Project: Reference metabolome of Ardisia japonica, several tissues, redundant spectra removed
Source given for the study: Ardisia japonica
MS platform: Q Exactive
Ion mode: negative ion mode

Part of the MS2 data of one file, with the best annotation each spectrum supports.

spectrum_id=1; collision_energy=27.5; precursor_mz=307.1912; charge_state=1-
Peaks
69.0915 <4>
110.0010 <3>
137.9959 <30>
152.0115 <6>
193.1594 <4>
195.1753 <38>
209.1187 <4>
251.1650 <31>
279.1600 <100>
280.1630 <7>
Ion C18H27O4-, likely [M-H]- of C18H28O4; structure open.

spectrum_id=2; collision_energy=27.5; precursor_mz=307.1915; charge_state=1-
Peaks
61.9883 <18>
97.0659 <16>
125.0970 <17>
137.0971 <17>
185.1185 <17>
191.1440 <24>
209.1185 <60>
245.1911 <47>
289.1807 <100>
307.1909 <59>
The ion is C18H27O4-.

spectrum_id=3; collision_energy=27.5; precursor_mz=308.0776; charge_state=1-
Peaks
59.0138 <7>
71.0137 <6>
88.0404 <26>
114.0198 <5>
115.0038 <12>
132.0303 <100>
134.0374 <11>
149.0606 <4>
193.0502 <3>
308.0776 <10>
Ion C14H14NO7-, likely [M-H]- of C14H15NO7; structure open. Likely class: Carboxylic acids and derivatives.
Chance of each structure for C14H15NO7 [M-H]-: Feruloylaspartic acid, COc1cc(C=CC(=O)NC(CC(=O)O)C(=O)O)ccc1O 34%; none of these 66%

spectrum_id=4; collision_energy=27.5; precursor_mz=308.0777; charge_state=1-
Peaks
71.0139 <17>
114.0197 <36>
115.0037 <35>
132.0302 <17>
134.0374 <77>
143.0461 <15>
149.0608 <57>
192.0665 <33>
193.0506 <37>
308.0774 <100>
Ion C14H14NO7-, likely [M-H]- of C14H15NO7; structure open. Likely class: Carboxylic acids and derivatives.
Chance of each structure for C14H15NO7 [M-H]-: COc1ccc(C=CC(=O)NC(CC(=O)O)C(=O)O)c(O)c1 (in silico) 13%; Feruloylaspartic acid, COc1cc(C=CC(=O)NC(CC(=O)O)C(=O)O)ccc1O 5%; none of these 82%

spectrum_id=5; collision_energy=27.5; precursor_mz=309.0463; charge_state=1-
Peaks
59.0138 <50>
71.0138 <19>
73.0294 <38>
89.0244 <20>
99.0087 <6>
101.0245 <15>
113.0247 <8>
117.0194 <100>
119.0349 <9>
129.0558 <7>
Ion C10H13O11-, likely [M-H]- of C10H14O11; structure open.

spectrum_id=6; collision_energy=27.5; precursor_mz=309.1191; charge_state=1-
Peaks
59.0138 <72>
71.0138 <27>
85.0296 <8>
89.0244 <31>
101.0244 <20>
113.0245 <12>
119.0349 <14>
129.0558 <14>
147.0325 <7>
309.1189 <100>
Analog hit: Trehalose | OCC1OC(OC2OC(CO)C(O)C(O)C2O)C(O)C(O)C1O | [M-H]- | delta -31.9898 | -O2. 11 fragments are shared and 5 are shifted. So [M-H]- of C12H22O9. Most simply two oxygens fewer, position undetermined.

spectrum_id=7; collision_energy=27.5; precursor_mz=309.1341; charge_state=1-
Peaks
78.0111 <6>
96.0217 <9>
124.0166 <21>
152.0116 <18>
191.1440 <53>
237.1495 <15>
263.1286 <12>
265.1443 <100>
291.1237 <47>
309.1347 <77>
The ion is C16H21O6-.

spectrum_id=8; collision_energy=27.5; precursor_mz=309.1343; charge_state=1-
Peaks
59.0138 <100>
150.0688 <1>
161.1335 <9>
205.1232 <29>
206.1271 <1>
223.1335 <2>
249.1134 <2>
The ion is C16H21O6-.

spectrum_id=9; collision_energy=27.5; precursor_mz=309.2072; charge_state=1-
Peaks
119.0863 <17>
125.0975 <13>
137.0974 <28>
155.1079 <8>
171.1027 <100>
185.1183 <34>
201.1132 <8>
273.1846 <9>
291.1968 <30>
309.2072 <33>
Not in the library, but it fragments like FA 18:2;O3 offset by -18.0106 = -H2O. (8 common, 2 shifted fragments) That gives C18H29O4-. The formula is firmer than the structure.

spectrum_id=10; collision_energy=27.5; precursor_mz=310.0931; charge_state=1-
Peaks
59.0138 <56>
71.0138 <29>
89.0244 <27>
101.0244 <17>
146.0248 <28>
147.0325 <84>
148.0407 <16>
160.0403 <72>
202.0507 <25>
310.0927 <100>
Ion C14H16NO7-, likely [M-H]- of C14H17NO7; structure open.

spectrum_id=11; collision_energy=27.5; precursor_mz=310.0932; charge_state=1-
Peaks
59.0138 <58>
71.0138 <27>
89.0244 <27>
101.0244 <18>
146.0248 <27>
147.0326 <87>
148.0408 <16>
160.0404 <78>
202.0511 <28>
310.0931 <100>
Ion C14H16NO7-, likely [M-H]- of C14H17NO7; structure open.

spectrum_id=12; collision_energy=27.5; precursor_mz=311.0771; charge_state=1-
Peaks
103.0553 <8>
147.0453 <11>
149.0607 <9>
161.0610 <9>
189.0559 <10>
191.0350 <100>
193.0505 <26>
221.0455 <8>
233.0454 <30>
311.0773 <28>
Ion C14H15O8-, likely [M-H]- of C14H16O8; structure open.
Chance of each structure for C14H16O8 [M-H]-: Cc1c(O)cc2c(c1O)C1OC(CO)C(O)C(O)C1OC2=O 19%; none of these 81%
